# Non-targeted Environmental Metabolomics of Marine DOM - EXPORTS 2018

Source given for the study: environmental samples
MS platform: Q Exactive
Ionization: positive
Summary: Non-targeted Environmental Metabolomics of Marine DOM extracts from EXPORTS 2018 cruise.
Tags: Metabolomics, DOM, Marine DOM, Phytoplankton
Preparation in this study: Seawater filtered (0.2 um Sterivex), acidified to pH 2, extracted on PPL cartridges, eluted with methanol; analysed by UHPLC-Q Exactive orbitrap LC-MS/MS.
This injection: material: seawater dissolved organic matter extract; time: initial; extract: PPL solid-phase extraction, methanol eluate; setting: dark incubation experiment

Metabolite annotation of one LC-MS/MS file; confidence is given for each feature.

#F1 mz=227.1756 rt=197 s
> 83.086 4,
> 100.112 100 = C6H14N+,
> 155.068 5,
> 163.075 4,
> 181.086 5,
> 209.081 4,
> 209.165 32 = C12H21N2O+ (loss of H2O),
> 227.175 52 = C12H23N2O2+ precursor
Interpretation: Ion formula C12H23N2O2+; adduct and structure open. Confidence 1.00.

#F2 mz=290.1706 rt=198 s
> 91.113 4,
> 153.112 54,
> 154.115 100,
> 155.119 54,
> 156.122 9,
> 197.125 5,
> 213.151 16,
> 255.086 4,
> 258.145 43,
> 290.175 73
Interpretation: No annotation.

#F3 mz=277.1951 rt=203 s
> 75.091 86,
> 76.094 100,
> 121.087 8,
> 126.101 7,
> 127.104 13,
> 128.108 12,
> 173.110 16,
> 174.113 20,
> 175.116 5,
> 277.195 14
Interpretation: No annotation.

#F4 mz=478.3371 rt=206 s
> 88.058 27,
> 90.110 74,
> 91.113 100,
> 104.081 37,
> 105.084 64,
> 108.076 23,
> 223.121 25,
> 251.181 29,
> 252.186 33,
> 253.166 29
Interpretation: No confident match or formula.

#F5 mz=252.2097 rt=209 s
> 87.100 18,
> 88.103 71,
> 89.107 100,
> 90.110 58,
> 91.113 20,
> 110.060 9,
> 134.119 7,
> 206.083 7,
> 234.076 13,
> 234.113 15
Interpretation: Not annotated.

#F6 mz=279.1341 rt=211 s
> 138.091 8 = C8H12NO+,
> 142.050 9 = C6H8NO3+,
> 163.087 84 = C9H11N2O+,
> 216.103 7 = C13H14NO2+ (loss of CH5NO2),
> 234.113 11 = C13H16NO3+ (loss of CH3NO),
> 259.076 10,
> 261.123 25 = C14H17N2O3+ (loss of H2O),
> 261.158 8,
> 262.106 10,
> 279.133 100 = C14H19N2O4+ precursor
Interpretation: Best ion formula, uncertain: C14H19N2O4+. Confidence 0.89.

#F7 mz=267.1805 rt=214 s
> 75.044 74 = C3H7O2+,
> 89.060 39 = C4H9O2+,
> 97.065 10 = C6H9O+,
> 99.080 22 = C6H11O+,
> 115.075 22 = C6H11O2+,
> 117.091 12 = C6H13O2+,
> 133.086 100 = C6H13O3+,
> 151.097 11 = C6H15O4+,
> 191.128 12 = C9H19O4+ (loss of C3H8O2),
> 249.128 9
Interpretation: Ion C12H27O6+, likely [M+H]+ of C12H26O6; structure open. Confidence 0.96.

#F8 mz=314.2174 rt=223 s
> 89.060 58 = C4H9O2+,
> 91.113 13,
> 103.075 100 = C5H11O2+,
> 133.086 40 = C6H13O3+,
> 147.102 26 = C7H15O3+,
> 279.086 13,
> 279.123 17,
> 296.113 15,
> 297.134 16,
> 297.190 49 = C13H29O7+ (loss of NH3)
Interpretation: Ion C13H32NO7+, likely [M+NH4]+ of C13H28O7; structure open. Confidence 0.97.
Ranked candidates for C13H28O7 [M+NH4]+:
- hexaethylene glycol monomethyl ether, COCCOCCOCCOCCOCCOCCO (46%)
- something else (54%)

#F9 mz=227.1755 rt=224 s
> 83.086 4,
> 100.112 100 = C6H14N+,
> 121.065 3,
> 123.081 5 = C8H11O+,
> 135.080 5 = C9H11O+ (loss of C3H12N2O),
> 181.086 6,
> 195.049 9,
> 209.081 6,
> 209.165 32 = C12H21N2O+ (loss of H2O),
> 227.176 45 = C12H23N2O2+ precursor
Interpretation: Ion formula C12H23N2O2+; adduct and structure open. Confidence 1.00.

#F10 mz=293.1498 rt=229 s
> 127.104 34,
> 128.107 28 = C7H14NO+,
> 176.107 15 = C11H14NO+,
> 204.139 29 = C13H18NO+ (loss of C2H3NO3),
> 206.104 15,
> 220.133 16 = C13H18NO2+ (loss of C2H3NO2),
> 248.128 49 = C14H18NO3+ (loss of CH3NO),
> 275.138 25,
> 276.123 39 = C15H18NO4+ (loss of NH3),
> 293.150 100 = C15H21N2O4+ precursor
Interpretation: Ion formula C15H21N2O4+; adduct and structure open. Confidence 0.98.
Ranked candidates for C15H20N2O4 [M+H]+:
- Bripiodionen, CC(C)C1OC(=C2C(=O)C(CC(N)=O)N=C2O)C=CC1C (16%)
- Epiderstatin, CC1CC(C)C(O)=NC1=CC(=O)CC1CC(=O)N=C(O)C1 (13%)
- CC1CC(C)C(O)=C(C(=N)CC2CC(=O)NC(=O)C2)C1=O (4%)
- something else (67%)

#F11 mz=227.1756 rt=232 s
> 83.086 5 = C6H11+,
> 100.112 100 = C6H14N+,
> 135.080 5 = C9H11O+ (loss of C3H12N2O),
> 149.060 5,
> 167.070 6,
> 181.086 10,
> 183.078 7,
> 205.091 11,
> 209.165 32 = C12H21N2O+ (loss of H2O),
> 227.175 51 = C12H23N2O2+ precursor
Interpretation: Ion formula C12H23N2O2+; adduct and structure open. Confidence 0.92.

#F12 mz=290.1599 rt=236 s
> 101.060 16 = C5H9O2+,
> 109.065 17 = C7H9O+,
> 111.044 11 = C6H7O2+,
> 121.101 7 = C9H13+,
> 127.075 23 = C7H11O2+,
> 139.112 14 = C9H15O+,
> 167.107 14 = C10H15O2+,
> 169.086 100 = C9H13O3+,
> 185.117 8 = C10H17O3+,
> 227.128 26 = C12H19O4+ (loss of CH5NO2)
Interpretation: Ion formula C13H24NO6+; adduct and structure open. Confidence 0.99.

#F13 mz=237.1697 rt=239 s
> 101.060 5 = C5H9O2+,
> 103.075 100 = C5H11O2+,
> 117.091 10 = C6H13O2+,
> 161.117 11 = C8H17O3+ (loss of C3H8O2),
> 205.106 4,
> 237.168 6 = C11H25O5+ precursor
Interpretation: Ion formula C11H25O5+; adduct and structure open. Class: Organooxygen compounds. Confidence 1.00.

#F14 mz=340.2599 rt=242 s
> 100.112 31 = C6H14N+,
> 114.091 8 = C6H12NO+,
> 196.169 12 = C12H22NO+,
> 209.165 8 = C12H21N2O+,
> 210.149 4 = C12H20NO2+,
> 213.196 32 = C12H25N2O+,
> 226.192 7 = C12H24N3O+,
> 322.130 6,
> 322.249 72 = C18H32N3O2+ (loss of H2O),
> 340.259 100 = C18H34N3O3+ precursor
Interpretation: Ion C18H34N3O3+, likely [M+H]+ of C18H33N3O3; structure open. Class: Lactams. Confidence 0.92.
Ranked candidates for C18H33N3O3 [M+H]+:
- O=C1CCCCCNC(=O)CCCCC(=O)NCCCCCCN1 (in silico) (17%)
- O=C1CCCCCNC(=O)CCCCCNC(=O)CCCCCN1 (12%)
- something else (71%)

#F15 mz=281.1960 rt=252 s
> 89.060 93 = C4H9O2+,
> 101.060 9 = C5H9O2+,
> 103.075 100 = C5H11O2+,
> 117.091 13 = C6H13O2+,
> 121.084 9,
> 147.102 24 = C7H15O3+,
> 161.117 13 = C8H17O3+,
> 165.112 11 = C7H17O4+,
> 223.154 8 = C10H23O5+ (loss of C3H6O),
> 281.197 9 = C13H29O6+ precursor
Interpretation: Ion C13H29O6+, likely [M+H]+ of C13H28O6; structure open. Class: Organooxygen compounds. Confidence 0.96.

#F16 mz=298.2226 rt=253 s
> 89.060 74 = C4H9O2+,
> 101.060 8 = C5H9O2+,
> 103.075 100 = C5H11O2+,
> 107.070 7 = C4H11O3+,
> 117.091 15 = C6H13O2+,
> 147.102 32 = C7H15O3+,
> 161.117 22 = C8H17O3+,
> 165.112 20 = C7H17O4+,
> 223.154 14 = C10H23O5+ (loss of C3H9NO),
> 281.196 63 = C13H29O6+ (loss of NH3)
Interpretation: Ion C13H32NO6+, likely [M+NH4]+ of C13H28O6; structure open. Class: Organooxygen compounds. Confidence 0.99.
Ranked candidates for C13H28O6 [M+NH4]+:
- OCCCOCCCOCCCOCCOCCO (in silico) (9%)
- OCCCOCC(COCCCO)COCCCO (3%)
- COCCOCCCOCCOCCOCCOC (in silico) (3%)
- OCCCOCCCOCCOCCOCCCO (in silico) (3%)
- something else (82%)

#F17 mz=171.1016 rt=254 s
> 83.086 24 = C6H11+ (loss of C3H4O3),
> 93.070 28 = C7H9+ (loss of C2H6O3),
> 97.008 6,
> 107.086 33 = C8H11+ (loss of CH2O2 + H2O),
> 111.080 100 = C7H11O+ (loss of C2H4O2),
> 120.024 3,
> 125.096 78 = C8H13O+ (loss of CH2O2),
> 130.008 5,
> 148.018 7,
> 153.091 21 = C9H13O2+ (loss of H2O)
Interpretation: Ion formula C9H15O3+; adduct and structure open. Confidence 1.00.

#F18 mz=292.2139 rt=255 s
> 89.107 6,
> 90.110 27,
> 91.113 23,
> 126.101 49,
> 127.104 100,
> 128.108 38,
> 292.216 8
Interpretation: No confident match or formula.

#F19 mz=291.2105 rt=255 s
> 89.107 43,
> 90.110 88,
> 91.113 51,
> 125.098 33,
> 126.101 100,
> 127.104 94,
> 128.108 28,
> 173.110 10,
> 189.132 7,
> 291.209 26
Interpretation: Unassigned.

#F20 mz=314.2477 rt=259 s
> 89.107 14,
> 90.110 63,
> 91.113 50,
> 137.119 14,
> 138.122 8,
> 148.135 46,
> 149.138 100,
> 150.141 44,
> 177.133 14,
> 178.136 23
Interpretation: No confident match or formula.
